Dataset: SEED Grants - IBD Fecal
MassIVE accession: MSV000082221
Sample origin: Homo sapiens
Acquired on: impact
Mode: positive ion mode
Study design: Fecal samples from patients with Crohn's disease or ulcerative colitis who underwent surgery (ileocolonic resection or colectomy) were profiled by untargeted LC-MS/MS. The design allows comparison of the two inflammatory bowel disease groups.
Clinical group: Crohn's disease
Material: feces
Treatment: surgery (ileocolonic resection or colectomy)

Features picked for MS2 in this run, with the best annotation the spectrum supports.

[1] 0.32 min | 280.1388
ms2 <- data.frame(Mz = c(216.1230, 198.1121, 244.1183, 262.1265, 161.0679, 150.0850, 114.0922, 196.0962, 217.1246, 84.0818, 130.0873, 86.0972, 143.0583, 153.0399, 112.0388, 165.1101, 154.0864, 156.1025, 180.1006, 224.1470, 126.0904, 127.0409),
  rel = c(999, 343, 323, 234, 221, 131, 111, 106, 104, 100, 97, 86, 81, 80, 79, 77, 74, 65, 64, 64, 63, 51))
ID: Likely formula C11H21NO7 ([M+H]+, ion C11H22NO7+). Likely class: Carboxylic acids and derivatives. Estimated probability 0.97.
Ranked candidates for C11H21NO7 [M+H]+: CC(C)C(NCC(=O)C(O)C(O)C(O)CO)C(=O)O 0.22; N-(1-Deoxy-1-fructosyl)valine, CC(C)C(NCC1(O)OC(CO)C(O)C1O)C(=O)O 0.20; N-(1-deoxy-fructopyranos-1-yl)-valine betaine, CC(C)C(NCC1(O)OCC(O)C(O)C1O)C(=O)O 0.19; CC(C)C(NC(C=O)C(O)C(O)C(O)CO)C(=O)O 0.08; not listed 0.31
Annotated peaks: 84.0818 C5H10N+; 86.0972 C5H12N+; 112.0388 C5H6NO2+; 114.0922 C6H12NO+; 126.0904 C7H12NO+; 130.0873 C6H12NO2+; 153.0399 C4H9O6+; 154.0864 C8H12NO2+; 156.1025 C8H14NO2+; 196.0962 C10H14NO3+ (loss of CH8O4); 198.1121 C10H16NO3+ (loss of CH6O4); 216.1230 C10H18NO4+ (loss of CH2O2 + H2O); 244.1183 C11H18NO5+ (loss of 2 H2O)

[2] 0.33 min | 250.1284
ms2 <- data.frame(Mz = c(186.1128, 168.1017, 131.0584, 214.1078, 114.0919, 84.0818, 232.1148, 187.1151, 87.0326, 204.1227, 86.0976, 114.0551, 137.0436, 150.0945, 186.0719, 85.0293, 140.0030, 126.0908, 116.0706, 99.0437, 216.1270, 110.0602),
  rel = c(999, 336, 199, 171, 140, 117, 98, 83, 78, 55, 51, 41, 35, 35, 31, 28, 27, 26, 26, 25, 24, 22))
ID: Likely formula C10H19NO6 ([M+H]+, ion C10H20NO6+). Likely class: Carboxylic acids and derivatives. Estimated probability 0.98.
Ranked candidates for C10H19NO6 [M+H]+: CC(C)C(NCC(=O)C(O)C(O)CO)C(=O)O 0.30; O=C(O)CCCCNCC1(O)OCC(O)C1O 0.08; not listed 0.62
Annotated peaks: 84.0818 C5H10N+; 114.0551 C5H8NO2+; 114.0919 C6H12NO+; 168.1017 C9H14NO2+ (loss of CH6O4); 186.1128 C9H16NO3+ (loss of CH2O2 + H2O); 204.1227 C9H18NO4+ (loss of CH2O2); 214.1078 C10H16NO4+ (loss of 2 H2O)

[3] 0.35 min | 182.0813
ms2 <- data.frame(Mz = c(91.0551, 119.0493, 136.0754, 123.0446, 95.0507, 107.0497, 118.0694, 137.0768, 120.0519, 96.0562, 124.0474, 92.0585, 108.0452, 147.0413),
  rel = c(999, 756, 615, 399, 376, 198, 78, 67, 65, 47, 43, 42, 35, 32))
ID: C9H11NO3, seen as [M+H]+. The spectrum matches Tyrosine, NC(Cc1ccc(O)cc1)C(=O)O (MSI level 2). Isomers are not excluded. Belongs to Organic acids and derivatives / Carboxylic acids and derivatives.
Annotated peaks: 91.0551 C7H7+ benzyl/tropylium; 107.0497 C7H7O+ hydroxybenzyl; 119.0493 C8H7O+ (loss of CH5NO2); 123.0446 C7H7O2+ (loss of C2H5NO); 136.0754 C8H10NO+ tyrosine immonium

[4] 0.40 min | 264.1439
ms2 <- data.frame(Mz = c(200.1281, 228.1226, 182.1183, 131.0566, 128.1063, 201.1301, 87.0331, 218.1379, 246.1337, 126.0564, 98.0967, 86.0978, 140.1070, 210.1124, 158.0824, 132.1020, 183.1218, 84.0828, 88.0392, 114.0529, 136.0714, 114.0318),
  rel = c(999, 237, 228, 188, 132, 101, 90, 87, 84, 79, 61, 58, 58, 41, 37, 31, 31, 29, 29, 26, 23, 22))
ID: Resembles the [M+H]+ spectrum of a known compound (CC(C)(C)C(N)C(=O)OCC(=O)C(O)C(O)C(O)CO, m/z 294.1547); the precursor differs by -CH2O. Formula C11H21NO6, [M+H]+. The formula is firmer than the structure.
Annotated peaks: 98.0967 C6H12N+; 128.1063 C7H14NO+; 132.1020 C6H14NO2+; 140.1070 C8H14NO+; 182.1183 C10H16NO2+ (loss of CH6O4); 200.1281 C10H18NO3+ (loss of CH2O2 + H2O); 210.1124 C11H16NO3+ (loss of 3 H2O); 218.1379 C10H20NO4+ (loss of CH2O2); 228.1226 C11H18NO4+ (loss of 2 H2O); 246.1337 C11H20NO5+ (loss of H2O)

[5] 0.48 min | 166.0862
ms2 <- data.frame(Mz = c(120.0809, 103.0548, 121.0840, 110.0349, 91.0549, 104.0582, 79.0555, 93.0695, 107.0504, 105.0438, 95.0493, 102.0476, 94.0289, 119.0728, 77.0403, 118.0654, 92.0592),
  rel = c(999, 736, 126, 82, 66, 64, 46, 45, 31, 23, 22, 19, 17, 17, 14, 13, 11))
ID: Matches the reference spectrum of Phenylalanine. Formula C9H11NO2, ion [M+H]+, structure NC(Cc1ccccc1)C(=O)O. A positional isomer or stereoisomer could give the same spectrum. Class: Carboxylic acids and derivatives.
Annotated peaks: 91.0549 C7H7+ benzyl/tropylium; 93.0695 C7H9+ from *Cc1ccccc1; 95.0493 C6H7O+ (loss of C3H5NO); 103.0548 C8H7+ (loss of CH5NO2); 118.0654 C8H8N+ (loss of CH4O2); 120.0809 C8H10N+ phenylalanine immonium

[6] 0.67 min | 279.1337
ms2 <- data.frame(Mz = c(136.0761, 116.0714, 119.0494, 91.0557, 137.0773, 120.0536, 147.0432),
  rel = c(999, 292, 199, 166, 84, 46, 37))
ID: Level 2: tyrosyl-proline | C14H18N2O4 | [M+H]+ | NC(Cc1ccc(O)cc1)C(=O)N1CCCC1C(=O)O. Class: Organic acids and derivatives > Carboxylic acids and derivatives.
Annotated peaks: 116.0714 C5H10NO2+ from *N1CCCC1C(=O)O; 119.0494 C8H7O+; 136.0761 C8H10NO+ tyrosine immonium

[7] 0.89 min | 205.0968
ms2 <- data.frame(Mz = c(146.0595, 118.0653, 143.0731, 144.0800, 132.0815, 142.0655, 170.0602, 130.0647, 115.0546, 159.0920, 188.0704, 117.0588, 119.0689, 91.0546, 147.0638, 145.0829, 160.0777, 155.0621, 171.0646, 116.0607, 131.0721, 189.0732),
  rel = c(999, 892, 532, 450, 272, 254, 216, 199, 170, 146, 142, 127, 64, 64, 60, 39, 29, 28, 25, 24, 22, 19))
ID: [M+H]+ of Tryptophan (C11H12N2O2); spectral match. NC(Cc1c[nH]c2ccccc12)C(=O)O. Class: Organoheterocyclic compounds > Indoles and derivatives.
Annotated peaks: 91.0546 C7H7+; 115.0546 C9H7+ (loss of C2H6N2O2); 118.0653 C8H8N+ from *c1c[nH]c2ccccc12; 130.0647 C9H8N+ indolylmethyl (quinolinium); 132.0815 C9H10N+ from *Cc1c[nH]c2ccccc12; 142.0655 C10H8N+ (loss of CH5NO2); 143.0731 C10H9N+•; 144.0800 C10H10N+ (loss of CH3NO2); 146.0595 C9H8NO+ (loss of C2H5NO); 159.0920 C10H11N2+ tryptophan immonium; 170.0602 C11H8NO+ (loss of H2O + NH3); 188.0704 C11H10NO2+ (loss of NH3)

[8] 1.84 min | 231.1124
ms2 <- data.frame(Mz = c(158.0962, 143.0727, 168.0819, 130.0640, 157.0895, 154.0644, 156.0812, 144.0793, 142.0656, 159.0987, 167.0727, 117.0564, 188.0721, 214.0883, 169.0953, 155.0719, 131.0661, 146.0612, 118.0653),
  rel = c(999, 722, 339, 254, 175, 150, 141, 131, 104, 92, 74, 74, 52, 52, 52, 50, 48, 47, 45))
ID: Neutral formula C13H14N2O2 ([M+H]+); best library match Tetrahydroharman-3-carboxylic acid, SMILES C1(C)NC(C(=O)O)Cc2c1[nH]c1ccccc21. Compound class: Harmala alkaloids.
Annotated peaks: 118.0653 C8H8N+; 142.0656 C10H8N+ (loss of C3H7NO2); 143.0727 C10H9N+•; 154.0644 C11H8N+ (loss of C2H7NO2); 156.0812 C11H10N+ (loss of C2H5NO2); 157.0895 C11H11N+•; 158.0962 C11H12N+ (loss of C2H3NO2); 168.0819 C12H10N+ (loss of CH5NO2)

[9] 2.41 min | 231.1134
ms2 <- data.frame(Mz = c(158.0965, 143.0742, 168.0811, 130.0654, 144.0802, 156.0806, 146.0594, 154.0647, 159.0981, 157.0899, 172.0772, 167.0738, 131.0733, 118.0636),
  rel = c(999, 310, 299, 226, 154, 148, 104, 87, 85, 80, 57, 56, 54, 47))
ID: [M+H]+ of Tetrahydroharman-3-carboxylic acid (C13H14N2O2); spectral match. CC1NC(C(=O)O)Cc2c1[nH]c1ccccc21. Compound class: Alkaloids and derivatives / Harmala alkaloids.
Annotated peaks: 130.0654 C9H8N+ indolylmethyl (quinolinium); 146.0594 C9H8NO+ (loss of C4H7NO); 154.0647 C11H8N+ (loss of C2H7NO2); 156.0806 C11H10N+ (loss of C2H5NO2); 158.0965 C11H12N+ (loss of C2H3NO2); 168.0811 C12H10N+ (loss of CH5NO2)

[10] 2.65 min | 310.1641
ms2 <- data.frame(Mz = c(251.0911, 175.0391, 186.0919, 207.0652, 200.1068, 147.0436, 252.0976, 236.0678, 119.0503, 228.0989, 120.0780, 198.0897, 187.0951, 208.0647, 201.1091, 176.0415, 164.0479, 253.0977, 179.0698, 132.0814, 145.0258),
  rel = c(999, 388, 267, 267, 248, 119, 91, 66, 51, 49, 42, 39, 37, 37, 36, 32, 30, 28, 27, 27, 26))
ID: Tentative: Sinapine (C16H24NO5, [M]+), COc1cc(C=CC(=O)OCC[N+](C)(C)C)cc(OC)c1O, or a close isomer. Compound class: Cinnamic acids and derivatives.
Annotated peaks: 147.0436 C9H7O2+; 179.0698 C10H11O3+; 207.0652 C11H11O4+; 251.0911 C13H15O5+ (loss of C3H9N)

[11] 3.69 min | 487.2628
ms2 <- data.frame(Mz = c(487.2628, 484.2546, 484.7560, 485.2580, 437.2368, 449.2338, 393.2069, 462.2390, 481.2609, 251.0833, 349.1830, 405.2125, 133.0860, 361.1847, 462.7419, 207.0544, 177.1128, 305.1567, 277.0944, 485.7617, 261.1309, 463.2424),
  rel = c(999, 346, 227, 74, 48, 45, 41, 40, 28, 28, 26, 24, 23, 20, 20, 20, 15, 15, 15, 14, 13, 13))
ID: No annotation.

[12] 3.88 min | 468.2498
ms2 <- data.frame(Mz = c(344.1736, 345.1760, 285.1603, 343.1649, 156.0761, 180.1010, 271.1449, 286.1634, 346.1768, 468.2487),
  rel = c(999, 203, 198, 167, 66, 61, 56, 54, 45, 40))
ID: Composition C26H34N3O5+; not identified further. May be an in-source fragment. Estimated probability 0.92.
Annotated peaks: 156.0761 C6H10N3O2+; 180.1010 C10H14NO2+; 271.1449 C16H19N2O2+; 285.1603 C17H21N2O2+; 343.1649 C19H23N2O4+; 344.1736 C19H24N2O4+•; 468.2487 precursor

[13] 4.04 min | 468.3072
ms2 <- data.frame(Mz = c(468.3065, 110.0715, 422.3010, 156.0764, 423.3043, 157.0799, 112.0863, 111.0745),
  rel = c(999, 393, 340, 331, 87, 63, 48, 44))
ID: Composition C24H42N3O6+; not identified further. Estimated probability 0.97.
Ranked candidates for C24H41N3O6 [M+H]+: O=C(O)CCCCCCCCCCCCCCCC(O)C(=O)NC(Cc1cnc[nH]1)C(=O)O (in silico) 0.10; CCCCCCCCC1OOC(CCCCCCCC(=O)NC(Cc2cnc[nH]2)C(=O)O)O1 (in silico) 0.05; not listed 0.85
Annotated peaks: 110.0715 C5H8N3+; 112.0863 C5H10N3+; 156.0764 C6H10N3O2+; 422.3010 C23H40N3O4+ (loss of CH2O2); 468.3065 precursor

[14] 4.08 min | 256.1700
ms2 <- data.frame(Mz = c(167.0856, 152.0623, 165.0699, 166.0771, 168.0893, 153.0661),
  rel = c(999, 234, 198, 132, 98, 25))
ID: Composition C17H22NO+; not identified further. Likely class: Benzene and substituted derivatives. Estimated probability 1.00.
Annotated peaks: 152.0623 C12H8+•; 166.0771 C13H10+•; 167.0856 C13H11+ (loss of C4H11NO)

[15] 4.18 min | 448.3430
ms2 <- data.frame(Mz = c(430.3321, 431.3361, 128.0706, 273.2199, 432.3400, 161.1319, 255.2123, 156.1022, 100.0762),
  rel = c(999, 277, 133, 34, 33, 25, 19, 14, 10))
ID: Composition C27H46NO4+; not identified further. Likely class: Steroids and steroid derivatives. Estimated probability 1.00.
Annotated peaks: 128.0706 C6H10NO2+; 430.3321 C27H44NO3+ (loss of H2O)

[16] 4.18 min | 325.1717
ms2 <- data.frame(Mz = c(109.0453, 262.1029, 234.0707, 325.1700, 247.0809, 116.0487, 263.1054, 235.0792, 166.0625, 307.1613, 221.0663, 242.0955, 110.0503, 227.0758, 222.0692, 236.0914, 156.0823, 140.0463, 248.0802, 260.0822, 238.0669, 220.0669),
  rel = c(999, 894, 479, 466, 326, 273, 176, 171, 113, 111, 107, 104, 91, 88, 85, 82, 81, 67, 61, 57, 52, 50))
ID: Level 2: Citalopram | C20H21FN2O | [M+H]+ | CN(C)CCCC1(c2ccc(F)cc2)OCc2cc(C#N)ccc21 Isomers are not excluded. Compound class: Benzenoids / Benzene and substituted derivatives.
Annotated peaks: 109.0453 C7H6F+ fluorobenzyl; 116.0487 C8H6N+; 156.0823 C8H11FNO+; 235.0792 C16H10FN+•; 238.0669 C15H9FNO+ from *C1(c2ccc(F)cc2)OCc2cc(C#N)ccc21; 247.0809 C17H10FN+•; 262.1029 C18H13FN+ (loss of C2H9NO); 307.1613 C20H20FN2+ (loss of H2O); 325.1700 precursor

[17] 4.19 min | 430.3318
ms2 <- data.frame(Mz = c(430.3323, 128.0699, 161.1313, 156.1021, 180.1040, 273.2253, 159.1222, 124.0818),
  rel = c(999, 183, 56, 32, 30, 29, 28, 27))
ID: Composition C27H44NO3+; not identified further. Estimated probability 0.97.
Annotated peaks: 128.0699 C6H10NO2+; 156.1021 C8H14NO2+; 430.3323 precursor

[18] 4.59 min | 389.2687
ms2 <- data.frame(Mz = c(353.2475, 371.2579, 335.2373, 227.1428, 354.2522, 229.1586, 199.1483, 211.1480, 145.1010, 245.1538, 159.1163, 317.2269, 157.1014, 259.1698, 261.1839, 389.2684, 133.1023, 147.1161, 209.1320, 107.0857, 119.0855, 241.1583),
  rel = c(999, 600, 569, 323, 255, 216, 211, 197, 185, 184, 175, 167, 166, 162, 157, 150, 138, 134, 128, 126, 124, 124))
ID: Composition C24H37O4+; not identified further. Likely class: Steroids and steroid derivatives. Estimated probability 1.00.
Annotated peaks: 107.0857 C8H11+; 119.0855 C9H11+; 133.1023 C10H13+; 145.1010 C11H13+; 147.1161 C11H15+; 157.1014 C12H13+; 159.1163 C12H15+; 199.1483 C15H19+; 209.1320 C16H17+; 211.1480 C16H19+; 227.1428 C16H19O+; 229.1586 C16H21O+; 241.1583 C17H21O+; 245.1538 C16H21O2+; 259.1698 C17H23O2+; 261.1839 C17H25O2+; 317.2269 C24H29+ (loss of H8O4); 335.2373 C24H31O+ (loss of 3 H2O); 353.2475 C24H33O2+ (loss of 2 H2O); 371.2579 C24H35O3+ (loss of H2O); 389.2684 precursor

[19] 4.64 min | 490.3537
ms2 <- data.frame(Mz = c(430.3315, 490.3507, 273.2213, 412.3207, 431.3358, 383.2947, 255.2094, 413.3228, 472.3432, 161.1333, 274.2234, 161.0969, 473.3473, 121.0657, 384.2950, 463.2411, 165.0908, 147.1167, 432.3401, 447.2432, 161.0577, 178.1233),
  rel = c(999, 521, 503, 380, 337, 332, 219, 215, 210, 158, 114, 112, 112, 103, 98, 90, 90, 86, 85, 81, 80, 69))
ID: Likely formula C29H47NO5 ([M+H]+, ion C29H48NO5+). Likely class: Steroids and steroid derivatives. Estimated probability 0.92.
Ranked candidates for C29H47NO5 [M+H]+: CC(=O)OC1CC(CO)CNC12OC1CC3C4CCC5CC(O)CCC5(C)C4CCC3(C)C1C2C (in silico) 0.15; CC(=O)OC1CCC2(C)C(CCC3C2CCC2(C)C3CC3OC4(NCC(CO)CC4O)C(C)C32)C1 (in silico) 0.03; not listed 0.82
Annotated peaks: 121.0657 C8H9O+; 147.1167 C11H15+; 161.0969 C11H13O+; 161.1333 C12H17+; 165.0908 C10H13O2+; 178.1233 C11H16NO+; 255.2094 C19H27+; 273.2213 C19H29O+; 383.2947 C26H39O2+; 412.3207 C27H42NO2+ (loss of C2H6O3); 430.3315 C27H44NO3+ (loss of C2H4O2); 472.3432 C29H46NO4+ (loss of H2O); 490.3507 precursor

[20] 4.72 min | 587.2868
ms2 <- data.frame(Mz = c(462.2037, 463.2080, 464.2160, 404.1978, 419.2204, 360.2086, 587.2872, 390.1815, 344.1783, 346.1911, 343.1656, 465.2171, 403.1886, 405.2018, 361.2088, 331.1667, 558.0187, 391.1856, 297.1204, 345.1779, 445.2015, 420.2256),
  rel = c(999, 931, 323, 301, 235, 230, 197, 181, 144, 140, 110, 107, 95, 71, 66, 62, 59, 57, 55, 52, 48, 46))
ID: Likely formula C33H38N4O6 ([M+H]+, ion C33H39N4O6+). Likely class: Tetrapyrroles and derivatives. Estimated probability 0.91.
Ranked candidates for C33H38N4O6 [M+H]+: C=CC1=C(C)C(=O)NC1=CC1=NC(=Cc2[nH]c(CC3NC(=O)C(CC)=C3C)c(C)c2CCC(=O)O)C(CCC(=O)O)=C1C (in silico) 0.12; not listed 0.88
Annotated peaks: 297.1204 C12H17N4O5+; 331.1667 C18H23N2O4+; 343.1656 C19H23N2O4+; 344.1783 C24H24O2+•; 345.1779 C14H25N4O6+; 346.1911 C22H24N3O+; 360.2086 C23H26N3O+; 361.2088 C15H29N4O6+; 390.1815 C23H24N3O3+; 404.1978 C24H26N3O3+; 445.2015 C28H29O5+; 462.2037 C26H28N3O5+; 463.2080 C26H29N3O5+•; 464.2160 C26H30N3O5+; 587.2872 precursor

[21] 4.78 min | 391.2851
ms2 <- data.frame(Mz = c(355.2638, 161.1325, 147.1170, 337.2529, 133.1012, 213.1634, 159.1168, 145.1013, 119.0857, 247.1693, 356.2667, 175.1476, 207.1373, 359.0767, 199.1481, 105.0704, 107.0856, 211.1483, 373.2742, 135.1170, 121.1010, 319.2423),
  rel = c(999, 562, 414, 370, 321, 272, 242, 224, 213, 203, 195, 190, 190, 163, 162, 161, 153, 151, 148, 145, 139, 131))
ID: Likely formula C24H38O4 ([M+H]+, ion C24H39O4+). Likely class: Steroids and steroid derivatives. Estimated probability 0.79.
Ranked candidates: CC(CCC(=O)O)C1CCC2C3CC(=O)C4CC(O)CCC4(C)C3CCC12C as [M+H]+ 0.16; 3beta,7beta-Dihydroxychol-5-en-24-oic Acid, CC(CCC(=O)O)C1CCC2C3C(O)C=C4CC(O)CCC4(C)C3CCC12C as [M+H]+ 0.06; Muricholic acid, CC(CCC(=O)O)C1CCC2C3C(O)C(O)C4CC(O)CCC4(C)C3CCC12C as [M+H-H2O]+ 0.04; 12alpha-hydroxy-3-oxo-5beta-cholan-24-oate, CC(CCC(=O)O)C1CCC2C3CCC4CC(=O)CCC4(C)C3CC(O)C12C as [M+H]+ 0.04; not listed 0.70
Annotated peaks: 105.0704 C8H9+; 107.0856 C8H11+; 119.0857 C9H11+; 121.1010 C9H13+; 133.1012 C10H13+; 135.1170 C10H15+; 145.1013 C11H13+; 147.1170 C11H15+; 159.1168 C12H15+; 161.1325 C12H17+; 175.1476 C13H19+; 199.1481 C15H19+; 207.1373 C13H19O2+; 211.1483 C16H19+; 213.1634 C16H21+; 247.1693 C16H23O2+; 319.2423 C24H31+ (loss of H8O4); 337.2529 C24H33O+ (loss of 3 H2O); 355.2638 C24H35O2+ (loss of 2 H2O); 373.2742 C24H37O3+ (loss of H2O)

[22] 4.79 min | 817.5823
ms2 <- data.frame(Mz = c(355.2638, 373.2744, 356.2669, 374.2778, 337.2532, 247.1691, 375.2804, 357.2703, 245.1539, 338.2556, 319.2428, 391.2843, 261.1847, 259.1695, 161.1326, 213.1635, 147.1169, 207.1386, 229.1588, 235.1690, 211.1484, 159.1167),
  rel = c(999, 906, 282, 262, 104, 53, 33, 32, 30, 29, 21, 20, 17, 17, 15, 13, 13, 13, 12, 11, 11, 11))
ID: Composition C48H81O10+; not identified further. Likely class: Steroids and steroid derivatives. Estimated probability 1.00.
Ranked candidates for C24H40O5 [2M+H]+: cholic acid, CC(CCC(=O)O)C1CCC2C3C(O)CC4CC(O)CCC4(C)C3CC(O)C12C 0.30; not listed 0.70
Annotated peaks: 247.1691 C16H23O2+; 337.2532 C24H33O+; 355.2638 C24H35O2+; 373.2744 C24H37O3+

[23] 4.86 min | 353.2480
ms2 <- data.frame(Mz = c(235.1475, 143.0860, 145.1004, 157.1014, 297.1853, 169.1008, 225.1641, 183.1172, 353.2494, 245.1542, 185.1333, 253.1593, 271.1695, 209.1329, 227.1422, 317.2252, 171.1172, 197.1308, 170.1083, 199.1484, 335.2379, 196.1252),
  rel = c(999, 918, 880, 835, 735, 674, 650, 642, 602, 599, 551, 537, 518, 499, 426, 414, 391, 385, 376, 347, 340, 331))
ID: Composition C24H33O2+; not identified further. Likely class: Steroids and steroid derivatives. Estimated probability 1.00.
Annotated peaks: 143.0860 C11H11+; 145.1004 C11H13+; 157.1014 C12H13+; 169.1008 C13H13+; 170.1083 C13H14+•; 171.1172 C13H15+; 183.1172 C14H15+; 185.1333 C14H17+; 196.1252 C15H16+•; 199.1484 C15H19+; 209.1329 C16H17+; 225.1641 C17H21+; 227.1422 C16H19O+; 235.1475 C18H19+; 245.1542 C16H21O2+; 253.1593 C18H21O+; 271.1695 C18H23O2+ (loss of C6H10); 297.1853 C20H25O2+ (loss of C4H8); 317.2252 C24H29+ (loss of 2 H2O); 335.2379 C24H31O+ (loss of H2O); 353.2494 precursor

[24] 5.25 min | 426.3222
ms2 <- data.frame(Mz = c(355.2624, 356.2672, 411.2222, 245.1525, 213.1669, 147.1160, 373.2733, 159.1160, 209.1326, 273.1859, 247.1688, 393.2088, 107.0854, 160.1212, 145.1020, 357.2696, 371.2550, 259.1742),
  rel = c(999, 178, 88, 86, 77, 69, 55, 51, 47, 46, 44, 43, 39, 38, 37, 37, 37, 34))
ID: cholic acid, CC(CCC(=O)O)C1CCC2C3C(O)CC4CC(O)CCC4(C)C3CC(O)C12C or a close isomer (C24H40O5, [M+NH4]+). Likely class: Steroids and steroid derivatives. Estimated probability 0.98.
Ranked candidates for C24H40O5 [M+NH4]+: cholic acid, CC(CCC(=O)O)C1CCC2C3C(O)CC4CC(O)CCC4(C)C3CC(O)C12C 0.42; CC(CCC(=O)O)C1C(O)CC2C3C(O)CC4CCCCC4(C)C3CC(O)C21C 0.06; CC(CCC(=O)O)C1CC(O)C2C3CCC4CC(O)CCC4(C)C3C(O)CC12C 0.06; avicholic acid, CC(CCC(=O)O)C1C(O)CC2C3C(O)CC4CC(O)CCC4(C)C3CCC21C 0.05; CC(CCC(=O)O)C1CCC2C3C(O)CC4CC(O)CCC4(C)C3C(O)CC12C 0.03; not listed 0.38
Annotated peaks: 147.1160 C11H15+; 159.1160 C12H15+; 209.1326 C16H17+; 355.2624 C24H35O2+ (loss of H9NO3); 373.2733 C24H37O3+ (loss of 2 H2O + NH3)

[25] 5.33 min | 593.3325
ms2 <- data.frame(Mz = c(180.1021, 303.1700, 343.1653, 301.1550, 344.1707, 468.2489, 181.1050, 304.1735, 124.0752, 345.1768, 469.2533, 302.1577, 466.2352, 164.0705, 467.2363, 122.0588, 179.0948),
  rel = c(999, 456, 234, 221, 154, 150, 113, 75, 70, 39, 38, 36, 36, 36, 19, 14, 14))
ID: Likely formula C33H44N4O6 ([M+H]+, ion C33H45N4O6+). Likely class: Tetrapyrroles and derivatives. Estimated probability 0.98.
Ranked candidates for C33H44N4O6 [M+H]+: Urobilinogen, CCC1=C(C)C(Cc2[nH]c(Cc3[nH]c(CC4NC(=O)C(C)=C4CC)c(C)c3CCC(=O)O)c(CCC(=O)O)c2C)NC1=O 0.47; CCC1=C(C)C(Cc2[nH]c(Cc3[nH]c(CC4NC(=O)C(CC)=C4C)c(C)c3CCC(=O)O)c(CCC(=O)O)c2C)NC1=O 0.14; not listed 0.39
Annotated peaks: 124.0752 C7H10NO+; 180.1021 C10H14NO2+; 301.1550 C17H21N2O3+; 303.1700 C17H23N2O3+; 343.1653 C19H23N2O4+; 344.1707 C14H24N4O6+•; 468.2489 C26H34N3O5+

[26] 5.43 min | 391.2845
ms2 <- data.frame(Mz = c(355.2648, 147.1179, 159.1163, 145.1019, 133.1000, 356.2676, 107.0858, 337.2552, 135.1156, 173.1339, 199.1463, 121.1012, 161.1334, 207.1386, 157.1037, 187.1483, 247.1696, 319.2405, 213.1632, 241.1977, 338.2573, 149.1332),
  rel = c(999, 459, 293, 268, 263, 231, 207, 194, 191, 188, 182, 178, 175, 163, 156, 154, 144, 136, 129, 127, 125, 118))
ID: Likely formula C24H38O4 ([M+H]+, ion C24H39O4+). Likely class: Steroids and steroid derivatives. Estimated probability 0.80.
Ranked candidates: CC(CCC(=O)O)C1CCC2C3CC(=O)C4CC(O)CCC4(C)C3CCC12C as [M+H]+ 0.16; 3beta,7beta-Dihydroxychol-5-en-24-oic Acid, CC(CCC(=O)O)C1CCC2C3C(O)C=C4CC(O)CCC4(C)C3CCC12C as [M+H]+ 0.06; Muricholic acid, CC(CCC(=O)O)C1CCC2C3C(O)C(O)C4CC(O)CCC4(C)C3CCC12C as [M+H-H2O]+ 0.04; 12alpha-hydroxy-3-oxo-5beta-cholan-24-oate, CC(CCC(=O)O)C1CCC2C3CCC4CC(=O)CCC4(C)C3CC(O)C12C as [M+H]+ 0.04; not listed 0.70
Annotated peaks: 107.0858 C8H11+; 121.1012 C9H13+; 145.1019 C11H13+; 147.1179 C11H15+; 149.1332 C11H17+; 159.1163 C12H15+; 161.1334 C12H17+; 187.1483 C14H19+; 207.1386 C13H19O2+; 213.1632 C16H21+; 247.1696 C16H23O2+; 319.2405 C24H31+ (loss of H8O4); 355.2648 C24H35O2+ (loss of 2 H2O)

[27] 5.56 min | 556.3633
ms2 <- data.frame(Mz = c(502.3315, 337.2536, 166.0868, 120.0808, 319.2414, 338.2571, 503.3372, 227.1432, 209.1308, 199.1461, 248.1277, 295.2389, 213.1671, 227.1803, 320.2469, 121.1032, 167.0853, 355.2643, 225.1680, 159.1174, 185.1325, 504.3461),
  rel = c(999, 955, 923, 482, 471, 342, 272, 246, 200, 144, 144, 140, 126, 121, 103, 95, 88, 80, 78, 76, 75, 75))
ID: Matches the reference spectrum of Phe-CA. Formula C33H49NO6, ion [M+H]+, structure CC(CCC(=O)NC(Cc1ccccc1)C(=O)O)C1CCC2C3C(O)CC4CC(O)CCC4(C)C3CC(O)C12C.
Annotated peaks: 120.0808 C8H10N+ phenylalanine immonium; 159.1174 C12H15+; 166.0868 C9H12NO2+ from *NC(Cc1ccccc1)C(=O)O; 167.0853 C13H11+; 185.1325 C14H17+; 227.1432 C16H19O+; 227.1803 C17H23+; 248.1277 C14H18NO3+ from *C(C)CCC(=O)NC(Cc1ccccc1)C(=O)O; 319.2414 C24H31+; 337.2536 C24H33O+; 355.2643 C24H35O2+; 502.3315 C33H44NO3+ (loss of 3 H2O)

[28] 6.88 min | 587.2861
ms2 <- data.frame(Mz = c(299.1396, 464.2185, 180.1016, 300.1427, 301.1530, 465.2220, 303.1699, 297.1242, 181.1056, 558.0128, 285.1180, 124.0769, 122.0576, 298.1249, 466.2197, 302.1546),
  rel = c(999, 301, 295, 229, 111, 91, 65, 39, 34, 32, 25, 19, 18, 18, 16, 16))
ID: Likely formula C33H38N4O6 ([M+H]+, ion C33H39N4O6+). Likely class: Tetrapyrroles and derivatives. Estimated probability 0.98.
Ranked candidates for C33H38N4O6 [M+H]+: C=CC1=C(C)C(=Cc2[nH]c(Cc3[nH]c(CC4NC(=O)C(C)=C4C=C)c(C)c3CCC(=O)O)c(CCC(=O)O)c2C)NC1=O 0.44; not listed 0.56
Annotated peaks: 180.1016 C10H14NO2+; 299.1396 C17H19N2O3+; 301.1530 C14H23NO6+•; 303.1699 C17H23N2O3+; 464.2185 C26H30N3O5+
